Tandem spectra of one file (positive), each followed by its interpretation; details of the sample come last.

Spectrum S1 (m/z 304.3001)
91.0542 (381) C7H7+,
212.2370 (231) C14H30N+ (loss of C7H8),
304.2996 (1000) precursor
Assignment: The ion is C21H38N+. Class: Benzene and substituted derivatives. RT 292 s.

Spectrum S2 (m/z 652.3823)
86.0965 (127) C5H12N+,
104.1069 (23),
124.9998 (54) C2H6O4P+,
184.0732 (1000),
652.3823 (145) precursor
Assignment: Ion formula probably C31H59NO11P+. RT 300 s.

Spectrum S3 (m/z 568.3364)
79.0544 (38),
81.0700 (99) C6H9+,
86.0965 (382) C5H12N+,
93.0698 (45) C7H9+,
95.0854 (96) C7H11+,
104.1070 (81) C5H14NO+,
107.0855 (30),
109.1010 (43) C8H13+,
121.1009 (39),
125.0003 (36),
146.9816 (1000) C2H5NaO4P+,
184.0731 (616),
363.2894 (243) C23H39O3+,
385.2712 (119),
481.2295 (22),
509.2632 (755) C25H43NaO7P+ (loss of C3H9N),
568.3368 (442) precursor
Assignment: [M+Na]+ of LPC 20:3, C28H52NO7P. RT 290 s.

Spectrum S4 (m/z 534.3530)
86.0965 (122) C5H12N+,
104.1069 (996) C5H14NO+,
146.9817 (35),
184.0733 (21),
431.2529 (91) C20H41NaO6P+,
475.2792 (1000) C22H45NaO7P+ (loss of C3H9N),
534.3530 (179) precursor
Assignment: C25H54NNaO7P+; most likely C25H54NO7P as [M+Na]+. No structure assigned. Class: Glycerophospholipids. RT 289 s.
Ranked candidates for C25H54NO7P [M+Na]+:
1-O-(2-methoxyhexadecyl)-glycerol-3-phosphocholine, CCCCCCCCCCCCCCC(COCC(O)COP(=O)([O-])OCC[N+](C)(C)C)OC: 30%
CCCCCCCCCCCCCCCC(C)(O)OCC(O)COP(=O)([O-])OCC[N+](C)(C)C: 6%
CCCCCCCCCCCCCCC(O)COCC(COP(=O)([O-])OCC[N+](C)(C)C)OC: 6%
something else: 58%

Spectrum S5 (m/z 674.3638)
86.0965 (427) C5H12N+,
104.1067 (94) C5H14NO+,
117.8534 (39),
124.9998 (63),
146.9816 (164) C2H5NaO4P+,
184.0732 (1000),
241.7559 (50),
441.2336 (50),
447.3101 (54) C27H43O5+,
491.2876 (307) C26H45NaO5P+,
615.2884 (631) C28H49NaO11P+ (loss of C3H9N),
674.3594 (316) precursor
Assignment: The ion is C31H58NNaO11P+. This ion alone may not settle the call. RT 302 s.

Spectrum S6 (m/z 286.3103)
83.0857 (27) C6H11+,
85.1012 (169) C6H13+,
89.1220 (22),
121.1425 (23),
152.9307 (24),
202.9766 (24),
268.2997 (109) C18H38N+ (loss of H2O),
286.3101 (1000) precursor
Assignment: C18H40NO+; most likely C18H39NO as [M+H]+. No structure assigned. RT 313 s.

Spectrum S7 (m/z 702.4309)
83.0856 (35),
86.0965 (421) C5H12N+,
91.9082 (23),
98.0962 (25),
104.1070 (60) C5H14NO+,
109.0650 (25),
122.9993 (22),
124.9995 (48),
137.0596 (63) C8H9O2+,
146.9818 (152) C2H5NaO4P+,
184.0732 (974),
185.0773 (23),
227.0367 (23),
425.3253 (41),
475.3389 (49) C27H48NaO5+,
501.3562 (41),
519.3703 (587),
605.4229 (25),
643.3583 (1000) C31H57NaO10P+ (loss of C3H9N),
645.6938 (23),
646.5036 (25),
702.4308 (409) precursor
Assignment: The ion is C34H66NNaO10P+. Class: Glycerophospholipids. RT 307 s.

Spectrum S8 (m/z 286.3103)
81.9047 (33),
83.0857 (40) C6H11+,
85.1010 (131) C6H13+,
97.1007 (27) C7H13+,
125.1327 (31) C9H17+,
226.2530 (86) C15H32N+ (loss of C3H8O),
251.1999 (70),
254.1128 (34),
268.2997 (177) C18H38N+ (loss of H2O),
274.2411 (33),
286.3097 (1000) precursor
Assignment: C18H40NO+; most likely C18H39NO as [M+H]+. No structure assigned. RT 276 s.

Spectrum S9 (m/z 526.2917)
79.0544 (165) C6H7+,
81.0700 (142) C6H9+,
91.0542 (165) C7H7+,
93.0699 (173) C7H9+,
95.0490 (26),
95.0855 (85) C7H11+,
105.0698 (102) C8H9+,
107.0854 (76) C8H11+,
109.1012 (33),
117.0697 (72) C9H9+,
119.0854 (85) C9H11+,
121.1010 (49) C9H13+,
129.0695 (30),
131.0854 (91) C10H11+,
133.1010 (62) C10H13+,
143.0856 (27),
145.1010 (54) C11H13+,
147.1165 (33),
157.1009 (24),
159.1168 (33),
184.0733 (53),
385.2733 (1000) C25H37O3+
Assignment: The ion is C27H45NO7P+. Class: Glycerophospholipids. RT 278 s.

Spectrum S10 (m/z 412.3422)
83.0858 (46) C6H11+,
85.0285 (1000) C4H5O2+,
85.1012 (26),
87.0441 (31),
95.0851 (24),
97.1012 (80) C7H13+,
111.1168 (53) C8H15+,
144.1015 (46) C7H14NO2+,
184.0734 (86),
209.2262 (23),
251.2365 (51) C17H31O+,
269.2486 (46),
353.2686 (165) C21H37O4+ (loss of C3H9N),
412.3419 (975) precursor
Assignment: Lipid: CAR 17:1 (C24H45NO4, [M+H]+). RT 306 s.

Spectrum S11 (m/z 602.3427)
86.0965 (451) C5H12N+,
94.8784 (48),
98.0964 (85) C6H12N+,
106.0660 (47) C7H8N+,
116.1072 (75) C6H14NO+,
125.0000 (80),
146.9817 (854) C2H5NaO4P+,
176.8137 (47),
184.0732 (913),
202.0006 (140),
275.0294 (75) C8H13NaO7P+,
285.2427 (164) C17H33O3+,
286.0058 (53),
315.0600 (64) C11H17NaO7P+,
325.6616 (54),
394.9664 (53),
419.2765 (1000) C23H40NaO5+,
543.2671 (663) C25H45NaO9P+ (loss of C3H9N),
602.3406 (560) precursor
Assignment: The ion is C28H54NNaO9P+. Class: Glycerophospholipids. RT 284 s.

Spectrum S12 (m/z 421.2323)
86.0964 (15),
146.9817 (244) C2H5NaO4P+,
184.0731 (71),
193.8283 (6),
203.0440 (54) C6H13NaO4P+,
221.0550 (95) C6H15NaO5P+,
321.1434 (277) C12H27NaO6P+,
365.0079 (7),
370.1183 (9),
421.2323 (1000) precursor
Assignment: C18H39NaO7P+; most likely C18H39O7P as [M+Na]+. No structure assigned. Class: Organic phosphoric acids and derivatives. RT 313 s.
Ranked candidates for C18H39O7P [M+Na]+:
Tri(butoxyethyl)phosphate, CCCCOCCOP(=O)(OCCOCCCC)OCCOCCCC: 17%
something else: 83%

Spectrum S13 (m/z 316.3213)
85.1013 (18) C6H13+,
88.0757 (118),
105.0334 (18),
106.0861 (216),
149.0590 (76),
150.0627 (55),
249.9083 (18),
255.2314 (25),
280.9390 (19),
316.3206 (1000) precursor
Assignment: The ion is C19H42NO2+. RT 278 s.

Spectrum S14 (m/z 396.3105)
81.0700 (76) C6H9+,
83.0856 (56) C6H11+,
85.0285 (1000) C4H5O2+,
86.0965 (67) C5H12N+,
95.0855 (184) C7H11+,
97.1011 (49) C7H13+,
107.0855 (40),
109.0648 (59) C7H9O+,
109.1010 (139) C8H13+,
123.0803 (49) C8H11O+,
123.1167 (53) C9H15+,
135.1166 (41) C10H15+,
137.1323 (39),
144.1014 (42) C7H14NO2+,
184.0731 (332),
207.2098 (88) C15H27+,
217.1951 (50) C16H25+,
235.2059 (135) C16H27O+,
253.2158 (55) C16H29O2+,
301.2156 (64) C20H29O2+ (loss of C3H13NO2),
337.2367 (659) C20H33O4+ (loss of C3H9N),
396.3109 (893) precursor
Assignment: [M+H]+ of CAR 16:2, C23H41NO4 (rule-based lipid annotation). RT 282 s.

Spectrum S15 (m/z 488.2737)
81.0700 (101) C6H9+,
83.0856 (118) C6H11+,
86.0964 (67) C5H12N+,
95.0854 (86) C7H11+,
97.1010 (159) C7H13+,
107.0855 (50) C8H11+,
109.1010 (39),
111.1167 (66) C8H15+,
120.9660 (963),
121.1008 (62) C9H13+,
135.1165 (70) C10H15+,
145.9974 (69) C2H6NNaO3P+,
151.1474 (39),
164.0081 (850) C2H8NNaO4P+,
184.0730 (372),
195.0017 (51),
233.2260 (110) C17H29+,
251.2373 (57) C17H31O+,
325.2733 (686) C20H37O3+,
347.2546 (137) C20H36NaO3+,
445.2316 (1000) C20H39NaO7P+ (loss of C2H5N),
488.2743 (425) precursor
Assignment: The ion is C22H44NNaO7P+. RT 282 s.

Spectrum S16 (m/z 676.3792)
81.0336 (22),
85.1014 (26),
86.0965 (401) C5H12N+,
95.0854 (23),
104.1071 (31),
124.9997 (30),
146.9817 (129) C2H5NaO4P+,
181.0467 (47) C7H10NaO4+,
184.0731 (402),
299.2592 (42),
313.2735 (174) C19H37O3+,
361.0681 (22),
441.2375 (30),
449.2859 (78) C24H42NaO6+,
475.3035 (39),
493.3125 (1000) C26H46NaO7+,
617.3051 (722) C28H51NaO11P+ (loss of C3H9N),
676.3785 (471) precursor
Assignment: Formula C31H60NO11P ([M+Na]+), rings plus double bonds: 3. No structure assigned. RT 291 s.

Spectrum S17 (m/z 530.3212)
81.0700 (70) C6H9+,
83.0856 (77) C6H11+,
86.0965 (345) C5H12N+,
93.0698 (24),
95.0854 (48) C7H11+,
97.1011 (96) C7H13+,
104.1069 (55) C5H14NO+,
107.0854 (21),
109.1011 (38),
111.1166 (29),
121.1010 (44) C9H13+,
125.0962 (22),
135.1167 (49) C10H15+,
146.9816 (1000) C2H5NaO4P+,
149.1323 (24),
184.0728 (21),
233.2262 (50) C17H29+,
251.2369 (36),
325.2734 (312) C20H37O3+,
347.2557 (57) C20H36NaO3+,
471.2478 (820) C22H41NaO7P+ (loss of C3H9N),
530.3211 (438) precursor
Assignment: [M+Na]+ of LPC 17:1, C25H50NO7P. RT 283 s.

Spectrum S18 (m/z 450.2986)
81.0700 (31) C6H9+,
83.0857 (29) C6H11+,
85.0283 (29) C4H5O2+,
86.0965 (553) C5H12N+,
91.0799 (25),
95.0853 (50) C7H11+,
125.0000 (174) C2H6O4P+,
163.0153 (169) C5H8O4P+,
184.0733 (298),
391.2236 (154) C19H36O6P+ (loss of C3H9N),
450.2972 (1000) precursor
Assignment: The ion is C22H45NO6P+. Class: Glycerophospholipids. RT 294 s.

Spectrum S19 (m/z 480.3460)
86.0965 (144) C5H12N+,
104.1070 (1000) C5H14NO+,
124.9997 (87) C2H6O4P+,
168.0788 (25),
184.0733 (270),
339.2895 (28),
480.3451 (215) precursor
Assignment: The ion is C24H51NO6P+. Class: Glycerophospholipids. RT 288 s.

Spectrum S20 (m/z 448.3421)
79.0544 (84) C6H7+,
81.0700 (120) C6H9+,
85.0285 (785) C4H5O2+,
86.0964 (33),
91.0543 (30) C7H7+,
93.0698 (129) C7H9+,
95.0855 (126) C7H11+,
97.1011 (25) C7H13+,
105.0699 (22) C8H9+,
107.0854 (86) C8H11+,
109.1009 (56) C8H13+,
119.0854 (22) C9H11+,
121.1010 (96) C9H13+,
123.1165 (21) C9H15+,
131.0849 (24) C10H11+,
135.0455 (21),
135.1167 (65) C10H15+,
144.1017 (55) C7H14NO2+,
149.1323 (25),
163.1474 (27),
184.0731 (148),
448.3416 (1000) precursor
Assignment: Tentative: CAR 20:4 (C27H45NO4, [M+H]+). Double-bond position and branching are not determined. Compound class: acylcarnitine. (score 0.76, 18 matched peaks). RT 296 s.

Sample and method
Sample origin: Tunicata
Mass spectrometer: 6545 Q-TOF LC/MS
Study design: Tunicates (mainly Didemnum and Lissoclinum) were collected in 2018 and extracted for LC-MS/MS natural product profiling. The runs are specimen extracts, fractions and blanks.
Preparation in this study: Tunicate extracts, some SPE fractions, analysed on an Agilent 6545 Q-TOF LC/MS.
Method: Agilent 6545 Q-TOF LC/MS
Material: tunicate
Project: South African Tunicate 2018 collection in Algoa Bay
